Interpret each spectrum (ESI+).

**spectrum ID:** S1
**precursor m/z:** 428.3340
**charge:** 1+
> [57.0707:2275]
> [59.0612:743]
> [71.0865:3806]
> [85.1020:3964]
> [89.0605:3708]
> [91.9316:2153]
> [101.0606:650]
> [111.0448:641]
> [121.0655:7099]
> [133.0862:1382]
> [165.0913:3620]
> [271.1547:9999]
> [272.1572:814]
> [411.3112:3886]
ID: C24H46NO5+; most likely C24H42O5 as [M+NH4]+. No structure assigned. Estimated probability 0.99. tR 3.9 min.
Fragment ions: 57.0707: C4H9+; 71.0865: C5H11+; 85.1020: C6H13+; 101.0606: C5H9O2+; 111.0448: C6H7O2+; 121.0655: C8H9O+; 165.0913: C10H13O2+; 271.1547: C14H23O5+ (loss of C10H23N); 411.3112: C24H43O5+ (loss of NH3)

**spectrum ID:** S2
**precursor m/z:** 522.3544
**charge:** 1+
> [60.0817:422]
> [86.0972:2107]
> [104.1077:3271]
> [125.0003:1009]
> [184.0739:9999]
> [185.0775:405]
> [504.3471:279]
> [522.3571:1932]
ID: Level 3: LPC 18:1 | C26H52NO7P | [M+H]+. tR 3.9 min.
Fragment ions: 60.0817: C3H10N+; 86.0972: C5H12N+; 104.1077: C5H14NO+; 125.0003: C2H6O4P+; 184.0739: C5H15NO4P+; 522.3571: precursor

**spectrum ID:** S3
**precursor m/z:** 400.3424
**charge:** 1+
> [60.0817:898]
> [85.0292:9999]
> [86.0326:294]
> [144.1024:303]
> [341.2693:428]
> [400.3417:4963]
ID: Composition C23H46NO4+; not identified further. Class: Fatty Acyls. Estimated probability 1.00. tR 3.9 min.
Fragment ions: 60.0817: C3H10N+; 85.0292: C4H5O2+; 341.2693: C20H37O4+ (loss of C3H9N); 400.3417: precursor

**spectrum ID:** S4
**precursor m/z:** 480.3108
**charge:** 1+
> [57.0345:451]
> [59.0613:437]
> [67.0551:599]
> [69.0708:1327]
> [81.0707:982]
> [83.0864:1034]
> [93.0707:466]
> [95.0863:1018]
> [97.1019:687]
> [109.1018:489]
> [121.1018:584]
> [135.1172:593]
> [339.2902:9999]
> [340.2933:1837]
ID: lysophosphatidylethanolamine; LPE 18:1; C23H46NO7P; [M+H]+. The chain is known only by its carbons and double bonds. tR 3.9 min.
Fragment ions: 57.0345: C3H5O+; 67.0551: C5H7+; 69.0708: C5H9+; 81.0707: C6H9+; 83.0864: C6H11+; 93.0707: C7H9+; 95.0863: C7H11+; 97.1019: C7H13+; 109.1018: C8H13+; 121.1018: C9H13+; 135.1172: C10H15+; 339.2902: C21H39O3+ (loss of C2H8NO4P)

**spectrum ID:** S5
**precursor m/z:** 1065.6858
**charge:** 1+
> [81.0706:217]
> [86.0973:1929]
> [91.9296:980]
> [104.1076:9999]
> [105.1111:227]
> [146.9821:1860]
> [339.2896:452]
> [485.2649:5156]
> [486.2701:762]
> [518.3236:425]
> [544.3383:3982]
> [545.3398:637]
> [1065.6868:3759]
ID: Composition C52H104N2NaO14P2+; not identified further. Class: Glycerophospholipids. Estimated probability 0.99. tR 4.0 min.
Fragment ions: 86.0973: C5H12N+; 104.1076: C5H14NO+; 1065.6868: precursor

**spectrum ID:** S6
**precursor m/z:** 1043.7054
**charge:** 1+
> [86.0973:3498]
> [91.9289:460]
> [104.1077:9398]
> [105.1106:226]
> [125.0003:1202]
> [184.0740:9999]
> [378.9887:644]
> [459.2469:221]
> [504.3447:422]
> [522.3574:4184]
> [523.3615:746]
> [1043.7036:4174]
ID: Composition C52H105N2O14P2+; not identified further. Class: Glycerophospholipids. Estimated probability 0.99. tR 4.0 min.
Fragment ions: 86.0973: C5H12N+; 104.1077: C5H14NO+; 125.0003: C2H6O4P+; 184.0740: C5H15NO4P+; 1043.7036: precursor

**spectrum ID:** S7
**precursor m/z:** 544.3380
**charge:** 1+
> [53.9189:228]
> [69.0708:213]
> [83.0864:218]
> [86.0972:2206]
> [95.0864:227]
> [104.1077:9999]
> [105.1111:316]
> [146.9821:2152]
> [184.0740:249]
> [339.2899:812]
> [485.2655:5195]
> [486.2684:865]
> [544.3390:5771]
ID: [M+Na]+ of LPC 18:1, C26H52NO7P; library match, given at the level the spectrum supports. Belongs to lysophosphatidylcholine. May be an in-source fragment of S5. tR 4.1 min.
Fragment ions: 83.0864: C6H11+; 86.0972: C5H12N+; 95.0864: C7H11+; 104.1077: C5H14NO+; 146.9821: C2H5NaO4P+; 544.3390: precursor

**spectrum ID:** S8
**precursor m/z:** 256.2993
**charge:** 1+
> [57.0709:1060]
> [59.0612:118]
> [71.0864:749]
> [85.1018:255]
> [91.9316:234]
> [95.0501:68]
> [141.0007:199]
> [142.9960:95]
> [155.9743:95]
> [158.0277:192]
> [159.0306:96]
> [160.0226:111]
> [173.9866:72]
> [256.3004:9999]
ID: Composition C17H38N+; not identified further. Class: Organonitrogen compounds. Estimated probability 0.98. tR 4.2 min.
Fragment ions: 57.0709: C4H9+ (loss of C13H29N); 71.0864: C5H11+ (loss of C12H27N); 85.1018: C6H13+ (loss of C11H25N); 256.3004: precursor

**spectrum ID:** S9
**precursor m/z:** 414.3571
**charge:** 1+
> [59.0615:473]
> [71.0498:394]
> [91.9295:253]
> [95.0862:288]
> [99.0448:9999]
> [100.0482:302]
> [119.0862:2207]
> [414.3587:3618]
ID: Composition C24H48NO4+; not identified further. Estimated probability 0.97. tR 4.2 min.
Fragment ions: 99.0448: C5H7O2+; 119.0862: C9H11+; 414.3587: precursor

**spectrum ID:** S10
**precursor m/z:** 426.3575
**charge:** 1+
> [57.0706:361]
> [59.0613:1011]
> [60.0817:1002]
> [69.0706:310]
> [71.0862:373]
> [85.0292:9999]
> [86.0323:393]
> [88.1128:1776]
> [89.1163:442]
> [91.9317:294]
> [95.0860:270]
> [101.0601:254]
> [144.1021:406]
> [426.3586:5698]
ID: Level 3: CAR 18:1 | C25H47NO4 | [M+H]+. tR 4.2 min.
Fragment ions: 60.0817: C3H10N+; 85.0292: C4H5O2+; 88.1128: C5H14N+; 144.1021: C7H14NO2+; 426.3586: precursor

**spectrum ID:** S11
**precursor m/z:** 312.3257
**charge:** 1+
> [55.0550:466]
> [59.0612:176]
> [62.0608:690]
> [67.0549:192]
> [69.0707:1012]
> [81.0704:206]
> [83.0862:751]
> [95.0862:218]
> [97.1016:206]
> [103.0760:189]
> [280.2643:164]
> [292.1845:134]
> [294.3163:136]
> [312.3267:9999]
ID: Tentative composition C20H42NO+. Estimated probability 0.65. tR 4.2 min.
Fragment ions: 55.0550: C4H7+; 62.0608: C2H8NO+; 67.0549: C5H7+; 69.0707: C5H9+; 81.0704: C6H9+; 83.0862: C6H11+; 95.0862: C7H11+; 97.1016: C7H13+; 294.3163: C20H40N+ (loss of H2O); 312.3267: precursor

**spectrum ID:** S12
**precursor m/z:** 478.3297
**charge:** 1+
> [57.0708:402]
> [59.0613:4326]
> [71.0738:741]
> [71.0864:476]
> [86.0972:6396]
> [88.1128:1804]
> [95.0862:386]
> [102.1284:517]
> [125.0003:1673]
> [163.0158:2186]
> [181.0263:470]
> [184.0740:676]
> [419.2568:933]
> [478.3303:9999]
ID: Lipid LPC 16:0 (C24H50NO7P, [M+H-H2O]+); chains and positions are not fixed. Estimated probability 0.91. tR 4.3 min.
Fragment ions: 57.0708: C4H9+; 71.0864: C5H11+; 86.0972: C5H12N+; 88.1128: C5H14N+; 95.0862: C7H11+; 102.1284: C6H16N+; 125.0003: C2H6O4P+; 163.0158: C5H8O4P+; 181.0263: C5H10O5P+; 184.0740: C5H15NO4P+; 419.2568: C21H40O6P+ (loss of C3H9N); 478.3303: precursor

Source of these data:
Species: Homo sapiens
Acquired on: Q-Exactive
Study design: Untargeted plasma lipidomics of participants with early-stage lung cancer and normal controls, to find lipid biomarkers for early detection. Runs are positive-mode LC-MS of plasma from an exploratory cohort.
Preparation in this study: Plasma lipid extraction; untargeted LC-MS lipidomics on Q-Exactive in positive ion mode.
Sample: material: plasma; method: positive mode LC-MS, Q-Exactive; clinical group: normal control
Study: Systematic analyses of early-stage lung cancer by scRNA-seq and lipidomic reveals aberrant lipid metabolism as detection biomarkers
